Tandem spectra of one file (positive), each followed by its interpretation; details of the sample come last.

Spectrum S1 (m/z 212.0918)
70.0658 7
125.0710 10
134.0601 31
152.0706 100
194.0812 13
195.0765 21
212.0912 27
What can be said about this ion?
Ion C10H14NO4+, likely [M+H]+ of C10H13NO4; structure open. Confidence 0.97. It comes off at 0.3 min.
Fragment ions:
212.0912 precursor
194.0812 C10H12NO3+
152.0706 C8H10NO2+
134.0601 C8H8NO+
70.0658 C4H8N+
Structure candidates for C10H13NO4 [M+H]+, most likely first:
8% CC(=O)OCc1c(CO)cnc(C)c1O
3% CC(=O)OCc1cnc(C)c(O)c1CO (in silico)
89% not listed

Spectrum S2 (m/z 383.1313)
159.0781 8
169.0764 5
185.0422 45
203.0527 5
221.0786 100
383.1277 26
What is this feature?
Ion C16H24NaO9+, likely [M+Na]+ of C16H24O9; structure open. Confidence 0.99. It comes off at 0.3 min.
Fragment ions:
383.1277 precursor
221.0786 C10H14NaO4+
203.0527 C6H12NaO6+
185.0422 C6H10NaO5+
159.0781 C9H12NaO+
Structure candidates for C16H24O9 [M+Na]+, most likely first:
10% Deoxyloganic acid (Not validated), CC1CCC2C(C(=O)O)=COC(OC3OC(CO)C(O)C(O)C3O)C12
90% not listed

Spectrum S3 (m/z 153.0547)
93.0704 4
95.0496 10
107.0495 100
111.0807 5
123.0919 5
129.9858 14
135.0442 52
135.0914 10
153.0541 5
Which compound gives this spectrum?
Ion C8H9O3+, likely [M+H]+ of C8H8O3; structure open. Confidence 0.95. It comes off at 0.7 min.
Fragment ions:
153.0541 precursor
135.0442 C8H7O2+
107.0495 C7H7O+
95.0496 C6H7O+
Structure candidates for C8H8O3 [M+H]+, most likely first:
5% 4-hydroxyphenylacetic acid, O=C(O)Cc1ccc(O)cc1
5% 2-Hydroxyphenylacetic acid, O=C(O)Cc1ccccc1O
4% Phenoxyacetic acid, O=C(O)COc1ccccc1
3% 2,4'-dihydroxyacetophenone, O=C(CO)c1ccc(O)cc1
83% not listed

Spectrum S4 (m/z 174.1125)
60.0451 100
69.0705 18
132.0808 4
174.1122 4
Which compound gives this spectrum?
Ion C8H16NO3+, likely [M+H]+ of C8H15NO3; structure open. Likely class: Carboxylic acids and derivatives. Confidence 0.91. It comes off at 0.9 min.
Fragment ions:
174.1122 precursor
69.0705 C5H9+
60.0451 C2H6NO+

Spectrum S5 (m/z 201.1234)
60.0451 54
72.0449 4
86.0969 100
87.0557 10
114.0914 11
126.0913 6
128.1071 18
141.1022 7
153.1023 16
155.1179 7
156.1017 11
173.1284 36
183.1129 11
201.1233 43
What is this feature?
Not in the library, but it fragments like Serylleucine (CC(C)CC(NC(=O)C(N)CO)C(=O)O) offset by -18.0106 = -H2O. That gives C9H17N2O3+. The scaffold is a hypothesis. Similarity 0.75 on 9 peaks. It comes off at 0.5 min.
Fragment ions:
201.1233 precursor
183.1129 C9H15N2O2+
173.1284 C8H17N2O2+
155.1179 C8H15N2O+
128.1071 C7H14NO+
126.0913 C7H12NO+
114.0914 C6H12NO+
87.0557 C3H7N2O+
86.0969 C5H12N+
60.0451 C2H6NO+

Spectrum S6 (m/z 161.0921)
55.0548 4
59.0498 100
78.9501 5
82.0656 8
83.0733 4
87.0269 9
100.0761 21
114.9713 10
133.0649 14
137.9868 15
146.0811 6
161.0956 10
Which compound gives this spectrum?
The ion is C6H13N2O3+. Confidence 0.99. It comes off at 1.1 min.
Fragment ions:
100.0761 C5H10NO+
82.0656 C5H8N+
59.0498 C3H7O+
55.0548 C4H7+

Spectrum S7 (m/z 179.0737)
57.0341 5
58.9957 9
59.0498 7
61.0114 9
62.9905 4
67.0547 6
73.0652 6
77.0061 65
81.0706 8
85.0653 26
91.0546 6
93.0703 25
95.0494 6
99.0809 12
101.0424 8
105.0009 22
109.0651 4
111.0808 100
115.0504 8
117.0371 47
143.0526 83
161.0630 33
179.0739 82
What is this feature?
Ion C7H15O3S+, likely [M+H]+ of C7H14O3S; structure open. Confidence 0.70. It comes off at 0.4 min.
Fragment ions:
179.0739 precursor
161.0630 C7H13O2S+
143.0526 C7H11OS+
117.0371 C5H9OS+
111.0808 C7H11O+
109.0651 C7H9O+
105.0009 C3H5O2S+
101.0424 C5H9S+
99.0809 C6H11O+
95.0494 C6H7O+
93.0703 C7H9+
91.0546 C7H7+
85.0653 C5H9O+
81.0706 C6H9+
77.0061 C2H5OS+
73.0652 C4H9O+
67.0547 C5H7+
62.9905 CH3OS+
61.0114 C2H5S+
59.0498 C3H7O+
58.9957 C2H3S+
57.0341 C3H5O+

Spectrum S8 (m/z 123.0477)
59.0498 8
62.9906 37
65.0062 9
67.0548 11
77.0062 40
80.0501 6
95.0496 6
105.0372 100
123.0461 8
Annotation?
Ion C4H11O2S+, likely [M+H]+ of C4H10O2S; structure open. Confidence 0.93. It comes off at 0.3 min.
Fragment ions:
105.0372 C4H9OS+
77.0062 C2H5OS+
65.0062 CH5OS+
62.9906 CH3OS+
59.0498 C3H7O+
Structure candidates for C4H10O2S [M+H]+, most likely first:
9% 3-methylsulfinylpropan-1-ol, C[S+]([O-])CCCO (in silico)
3% Thiodiglycol, OCCSCCO
88% not listed

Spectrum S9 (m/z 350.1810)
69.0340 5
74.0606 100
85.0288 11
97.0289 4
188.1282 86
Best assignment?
The ion is C15H28NO8+. Confidence 1.00. It comes off at 1.2 min.
Fragment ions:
188.1282 C9H18NO3+
97.0289 C5H5O2+
85.0288 C4H5O2+
74.0606 C3H8NO+
69.0340 C4H5O+

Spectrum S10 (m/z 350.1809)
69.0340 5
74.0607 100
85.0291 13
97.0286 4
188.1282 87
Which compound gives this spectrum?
The ion is C15H28NO8+. Confidence 1.00. It comes off at 0.8 min.
Fragment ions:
188.1282 C9H18NO3+
97.0286 C5H5O2+
85.0291 C4H5O2+
74.0607 C3H8NO+
69.0340 C4H5O+

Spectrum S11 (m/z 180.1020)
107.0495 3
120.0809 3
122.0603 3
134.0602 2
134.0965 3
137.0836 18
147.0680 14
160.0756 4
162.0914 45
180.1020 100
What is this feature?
Level 3: related to the [M+H]+ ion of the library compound, CCCNc1ccc(OC)cc1, with +O -H2 (+13.9793 Da). So [M+H]+ of C10H13NO2. Treat the relationship as a lead only. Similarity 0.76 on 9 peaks. It comes off at 0.3 min.
Fragment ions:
180.1020 precursor
162.0914 C10H12NO+
147.0680 C9H9NO+•
137.0836 C8H11NO+•
134.0602 C8H8NO+
120.0809 C8H10N+

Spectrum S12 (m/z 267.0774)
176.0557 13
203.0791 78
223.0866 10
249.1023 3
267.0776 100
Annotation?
Ion C10H16N2NaO3S+, likely [M+Na]+ of C10H16N2O3S; structure open. This ion alone may not settle the call. Confidence 0.93. It comes off at 0.3 min.
Fragment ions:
267.0776 precursor
203.0791 C9H12N2NaO2+
176.0557 C7H9N2NaO2+•

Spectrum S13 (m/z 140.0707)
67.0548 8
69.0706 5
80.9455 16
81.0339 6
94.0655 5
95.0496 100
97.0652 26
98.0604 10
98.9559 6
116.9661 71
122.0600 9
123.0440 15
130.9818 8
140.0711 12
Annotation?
The ion is C7H10NO2+. Confidence 0.99. It comes off at 0.7 min.
Fragment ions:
140.0711 precursor
123.0440 C7H7O2+
122.0600 C7H8NO+
98.0604 C5H8NO+
97.0652 C6H9O+
95.0496 C6H7O+
94.0655 C6H8N+
81.0339 C5H5O+
69.0706 C5H9+
67.0548 C5H7+

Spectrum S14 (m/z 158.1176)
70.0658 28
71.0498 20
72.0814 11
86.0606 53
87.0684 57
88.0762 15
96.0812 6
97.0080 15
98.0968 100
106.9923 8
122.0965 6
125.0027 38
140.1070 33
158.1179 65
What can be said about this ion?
Ion C8H16NO2+, likely [M+H]+ of C8H15NO2; structure open. Confidence 0.77. It comes off at 0.6 min.
Fragment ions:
158.1179 precursor
140.1070 C8H14NO+
122.0965 C8H12N+
98.0968 C6H12N+
96.0812 C6H10N+
88.0762 C4H10NO+
86.0606 C4H8NO+
72.0814 C4H10N+
71.0498 C4H7O+
70.0658 C4H8N+

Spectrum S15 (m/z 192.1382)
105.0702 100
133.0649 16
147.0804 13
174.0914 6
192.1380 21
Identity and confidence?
The ion is C12H18NO+. Confidence 0.98. It comes off at 0.6 min.
Fragment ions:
192.1380 precursor
147.0804 C10H11O+
133.0649 C9H9O+
105.0702 C8H9+

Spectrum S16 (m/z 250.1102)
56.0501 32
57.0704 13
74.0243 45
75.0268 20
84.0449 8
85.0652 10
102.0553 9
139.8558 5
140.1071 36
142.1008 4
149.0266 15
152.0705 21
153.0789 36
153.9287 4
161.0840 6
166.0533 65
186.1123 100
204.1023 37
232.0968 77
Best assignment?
Ion C10H20NO4S+, likely [M+H]+ of C10H19NO4S; structure open. Confidence 0.97. It comes off at 0.6 min.
Fragment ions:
186.1123 C9H16NO3+
166.0533 C5H12NO3S+
153.0789 C8H11NO2+•
152.0705 C8H10NO2+
149.0266 C5H9O3S+
140.1071 C8H14NO+
102.0553 C4H8NO2+
85.0652 C5H9O+
84.0449 C4H6NO+
74.0243 C2H4NO2+
57.0704 C4H9+
56.0501 C3H6N+
Structure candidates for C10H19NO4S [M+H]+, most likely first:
12% CCCCC(=O)NC(CCS(C)=O)C(=O)O (in silico)
88% not listed

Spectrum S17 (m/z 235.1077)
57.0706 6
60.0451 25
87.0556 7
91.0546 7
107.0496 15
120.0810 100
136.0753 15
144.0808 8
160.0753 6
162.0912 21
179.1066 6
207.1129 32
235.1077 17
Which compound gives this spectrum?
Ion C12H15N2O3+, likely [M+H]+ of C12H14N2O3; structure open. Confidence 0.73. It comes off at 0.5 min.
Fragment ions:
235.1077 precursor
207.1129 C11H15N2O2+
179.1066 C11H15O2+
162.0912 C10H12NO+
160.0753 C10H10NO+
144.0808 C10H10N+
136.0753 C8H10NO+
120.0810 C8H10N+
107.0496 C7H7O+
91.0546 C7H7+
87.0556 C3H7N2O+
60.0451 C2H6NO+
57.0706 C4H9+
Structure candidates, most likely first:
39% CYCLO(-PHE-SER), O=C1NC(Cc2ccccc2)C(=O)NC1CO as [M+H]+
4% cyclo(L-Tyr-Ala), CC1NC(=O)C(Cc2ccc(O)cc2)NC1=O as [M+H]+
4% Ser-phe, NC(CO)C(=O)NC(Cc1ccccc1)C(=O)O as [M+H-H2O]+
53% not listed

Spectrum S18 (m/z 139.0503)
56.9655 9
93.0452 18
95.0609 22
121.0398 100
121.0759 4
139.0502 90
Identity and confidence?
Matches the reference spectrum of Urocanic acid. Formula C6H6N2O2, ion [M+H]+, structure O=C(O)C=Cc1c[nH]cn1. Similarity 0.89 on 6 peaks. It comes off at 0.3 min.
Fragment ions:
139.0502 precursor
121.0398 C6H5N2O+
95.0609 C5H7N2+
93.0452 C5H5N2+

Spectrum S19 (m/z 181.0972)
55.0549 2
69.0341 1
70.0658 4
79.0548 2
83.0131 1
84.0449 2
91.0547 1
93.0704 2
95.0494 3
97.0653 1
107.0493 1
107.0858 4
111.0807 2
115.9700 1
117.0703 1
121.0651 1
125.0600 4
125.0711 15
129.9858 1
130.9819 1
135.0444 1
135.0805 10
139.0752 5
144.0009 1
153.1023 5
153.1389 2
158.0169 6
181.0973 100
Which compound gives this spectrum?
The ion is C9H13N2O2+. Confidence 0.93. It comes off at 0.4 min.
Fragment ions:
181.0973 precursor
153.1023 C8H13N2O+
139.0752 C8H11O2+
135.0444 C8H7O2+
125.0711 C6H9N2O+
125.0600 C7H9O2+
121.0651 C8H9O+
111.0807 C7H11O+
107.0858 C8H11+
107.0493 C7H7O+
97.0653 C6H9O+
95.0494 C6H7O+
93.0704 C7H9+
91.0547 C7H7+
84.0449 C4H6NO+
83.0131 C4H3O2+
79.0548 C6H7+
70.0658 C4H8N+
69.0341 C4H5O+
55.0549 C4H7+

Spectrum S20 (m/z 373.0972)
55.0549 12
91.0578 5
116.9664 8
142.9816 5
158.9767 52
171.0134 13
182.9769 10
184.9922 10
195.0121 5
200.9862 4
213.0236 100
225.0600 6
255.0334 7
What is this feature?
No annotation. It comes off at 0.4 min.

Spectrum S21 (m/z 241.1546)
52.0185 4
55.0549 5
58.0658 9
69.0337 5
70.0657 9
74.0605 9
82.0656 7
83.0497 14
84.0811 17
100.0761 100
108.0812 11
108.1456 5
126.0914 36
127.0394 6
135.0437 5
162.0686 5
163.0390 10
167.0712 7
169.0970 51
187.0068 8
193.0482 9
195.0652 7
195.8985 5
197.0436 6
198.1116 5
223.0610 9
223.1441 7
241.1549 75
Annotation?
The ion is C12H21N2O3+. Confidence 0.99. It comes off at 0.4 min.
Fragment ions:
241.1549 precursor
223.1441 C12H19N2O2+
169.0970 C8H13N2O2+
167.0712 C9H11O3+
127.0394 C6H7O3+
126.0914 C7H12NO+
108.0812 C7H10N+
100.0761 C5H10NO+
84.0811 C5H10N+
83.0497 C5H7O+
82.0656 C5H8N+
74.0605 C3H8NO+
70.0657 C4H8N+
69.0337 C4H5O+
58.0658 C3H8N+
55.0549 C4H7+
52.0185 C3H2N+

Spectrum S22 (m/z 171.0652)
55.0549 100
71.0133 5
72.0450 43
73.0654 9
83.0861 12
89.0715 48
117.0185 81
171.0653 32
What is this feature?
The ion is C8H11O4+. Confidence 0.99. It comes off at 0.8 min.
Fragment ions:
171.0653 precursor
117.0185 C4H5O4+
83.0861 C6H11+
73.0654 C4H9O+
71.0133 C3H3O2+
55.0549 C4H7+

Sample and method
The study covers: Botrytis cinerea, Bacillus subtilis
MS platform: Q Exactive HF
Method: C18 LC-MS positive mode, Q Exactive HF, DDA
Project: Botrytis-Bacillus - Interaction
